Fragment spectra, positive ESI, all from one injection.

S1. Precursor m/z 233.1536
78.9748 (338) / 95.0856 (568) [C7H11+] / 137.0954 (979) [C9H13O+ (C6H8O lost)] / 145.1013 (531) [C11H13+ (C4H8O2 lost)] / 149.0963 (4199) [C10H13O+ (C5H8O lost)] /
150.0983 (559) / 157.1009 (441) [C12H13+ (C3H8O2 lost)] / 173.1324 (518) [C13H17+ (C2H4O2 lost)] / 175.1115 (827) [C12H15O+ (C3H6O lost)] / 177.1965 (337) /
187.1479 (454) [C14H19+ (CH2O2 lost)] / 191.1425 (503) [C13H19O+ (C2H2O lost)] / 197.1335 (450) [C15H17+ (2 H2O lost)] / 204.9305 (382) / 215.1438 (1815) [C15H19O+ (H2O lost)] /
233.1537 (10000) [precursor]
Interpretation: Ion formula C15H21O2+; adduct and structure open. RT 17.2 min.

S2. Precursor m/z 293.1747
57.0342 (1195) [C3H5O+] / 58.0374 (236) / 59.0499 (205) / 67.0549 (221) / 69.0339 (276) /
81.0703 (271) / 83.0497 (326) / 93.0701 (268) / 95.0495 (345) / 95.0858 (561) [C7H11+] /
107.0856 (452) [C8H11+] / 109.1014 (231) / 111.0443 (1666) [C6H7O2+] / 119.0857 (465) [C9H11+] / 121.1014 (504) [C9H13+] /
131.0856 (310) / 135.0802 (336) / 137.0949 (269) / 145.1011 (591) [C11H13+] / 147.1169 (335) /
149.0237 (551) [C8H5O3+] / 149.0962 (10000) [C10H13O+] / 150.0997 (642) / 157.1013 (884) [C12H13+] / 159.0805 (404) [C11H11O+] /
171.1160 (222) / 173.0967 (279) / 173.1326 (481) [C13H17+] / 175.1117 (650) [C12H15O+] / 182.1089 (277) /
187.1485 (458) [C14H19+] / 197.1326 (1438) [C15H17+ (C2H8O4 lost)] / 215.1432 (5757) [C15H19O+ (C2H6O3 lost)] / 216.1462 (561) / 233.1530 (702) /
281.1284 (212)
Interpretation: Ion formula C17H25O4+; adduct and structure open. RT 17.1 min.

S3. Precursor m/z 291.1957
57.0341 (10000) [C3H5O+] / 59.0498 (2566) [C3H7O+] / 81.0702 (497) [C6H9+] / 95.0497 (349) / 95.0859 (443) [C7H11+] /
97.0651 (427) [C6H9O+] / 99.0807 (2212) [C6H11O+] / 107.0857 (354) / 109.0647 (432) [C7H9O+] / 111.0807 (1268) [C7H11O+] /
115.0755 (793) [C6H11O2+] / 117.0913 (502) [C6H13O2+] / 119.0856 (548) [C9H11+] / 121.1015 (409) [C9H13+] / 123.0806 (569) [C8H11O+] /
133.1015 (340) / 135.0804 (391) / 145.1012 (591) [C11H13+] / 147.1168 (492) [C11H15+] / 149.0964 (451) [C10H13O+] /
151.0753 (5088) [C9H11O2+] / 152.0790 (395) / 157.1015 (413) [C12H13+] / 157.1223 (2113) [C9H17O2+] / 163.1115 (386) /
187.1125 (344) / 189.1273 (1426) [C13H17O+] / 197.1165 (932) / 207.1381 (3442) [C13H19O2+ (C5H8O lost)] / 208.1417 (427) /
215.1423 (595) / 231.1383 (494) [C15H19O2+ (C3H8O lost)] / 233.1539 (1422) [C15H21O2+ (C3H6O lost)] / 255.1750 (380) / 273.1847 (851) [C18H25O2+ (H2O lost)] /
291.1945 (3530) [precursor]
Interpretation: Ion formula C18H27O3+; adduct and structure open. RT 17.1 min.

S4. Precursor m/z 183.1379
55.0549 (875) [C4H7+] / 57.0705 (602) [C4H9+] / 67.0548 (4817) [C5H7+] / 69.0706 (2117) [C5H9+] / 71.0497 (3447) [C4H7O+] /
72.9376 (523) / 79.0546 (857) [C6H7+] / 81.0703 (10000) [C6H9+] / 83.0859 (714) [C6H11+] / 85.0652 (3186) [C5H9O+ (C6H10O lost)] /
91.0544 (1131) [C7H7+ (C4H12O2 lost)] / 93.0701 (1022) [C7H9+ (C4H10O2 lost)] / 95.0490 (497) [C6H7O+ (C5H12O lost)] / 95.0859 (9263) [C7H11+ (C4H8O2 lost)] / 97.0650 (1294) [C6H9O+ (C5H10O lost)] /
98.9846 (4580) / 99.0808 (999) [C6H11O+ (C5H8O lost)] / 105.0338 (9263) / 105.0701 (1714) [C8H9+ (C3H10O2 lost)] / 107.0859 (767) [C8H11+ (C3H8O2 lost)] /
107.9600 (541) / 109.1015 (663) [C8H13+ (C3H6O2 lost)] / 113.9639 (2291) / 119.0856 (1353) [C9H11+ (C2H8O2 lost)] / 121.1012 (1506) [C9H13+ (C2H6O2 lost)] /
123.0805 (620) [C8H11O+ (C3H8O lost)] / 123.1169 (1625) [C9H15+ (C2H4O2 lost)] / 127.0155 (3286) / 131.9742 (1543) / 137.1319 (563) [C10H17+ (CH2O2 lost)] /
141.9583 (788) / 147.1169 (2922) [C11H15+ (2 H2O lost)] / 155.0466 (1053) / 159.9686 (1267) / 165.1275 (2976) [C11H17O+ (H2O lost)] /
183.1373 (2362) [precursor]
Interpretation: Ion formula C11H19O2+; adduct and structure open. RT 17.1 min.

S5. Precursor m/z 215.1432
57.0704 (215) [C4H9+] / 67.0547 (635) [C5H7+] / 69.0704 (258) [C5H9+] / 71.0496 (332) [C4H7O+] / 79.0548 (149) [C6H7+] /
81.0703 (1137) [C6H9+] / 85.0653 (650) [C5H9O+] / 93.0701 (219) [C7H9+] / 95.0495 (721) [C6H7O+] / 95.0858 (873) [C7H11+] /
105.0700 (175) [C8H9+] / 107.0859 (229) [C8H11+] / 109.0653 (221) [C7H9O+] / 109.1018 (144) [C8H13+] / 119.0856 (503) [C9H11+ (C6H8O lost)] /
121.1011 (230) [C9H13+ (C6H6O lost)] / 123.1170 (208) [C9H15+ (C6H4O lost)] / 127.1116 (180) [C8H15O+ (C7H4 lost)] / 131.0855 (211) [C10H11+ (C5H8O lost)] / 135.1166 (141) [C10H15+ (C5H4O lost)] /
145.1015 (638) [C11H13+ (C4H6O lost)] / 147.1166 (513) [C11H15+ (C4H4O lost)] / 157.1015 (553) [C12H13+ (C3H6O lost)] / 159.0810 (505) [C11H11O+ (C4H8 lost)] / 159.1171 (229) [C12H15+ (C3H4O lost)] /
165.1274 (297) [C11H17O+ (C4H2 lost)] / 169.1007 (205) [C13H13+ (C2H6O lost)] / 173.0962 (424) [C12H13O+ (C3H6 lost)] / 173.1324 (285) [C13H17+ (C2H2O lost)] / 182.1093 (289) [C14H14+•] /
183.1380 (170) / 187.1487 (601) [C14H19+ (CO lost)] / 197.1326 (1819) [C15H17+ (H2O lost)] / 198.1354 (213) / 200.1198 (206) [C14H16O+•] /
215.1433 (10000) [precursor]
Interpretation: Ion formula C15H19O+; adduct and structure open. Likely class: Prenol lipids. Possibly an in-source product of S1. RT 17.1 min.

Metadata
Source: Pavona decussata
Instrument: ThermoTM Q-ExactiveTM mass spectrometer
Study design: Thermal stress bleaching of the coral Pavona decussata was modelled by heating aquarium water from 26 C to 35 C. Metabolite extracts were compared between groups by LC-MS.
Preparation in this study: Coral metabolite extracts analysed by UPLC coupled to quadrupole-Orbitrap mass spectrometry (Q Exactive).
Material: coral
Title: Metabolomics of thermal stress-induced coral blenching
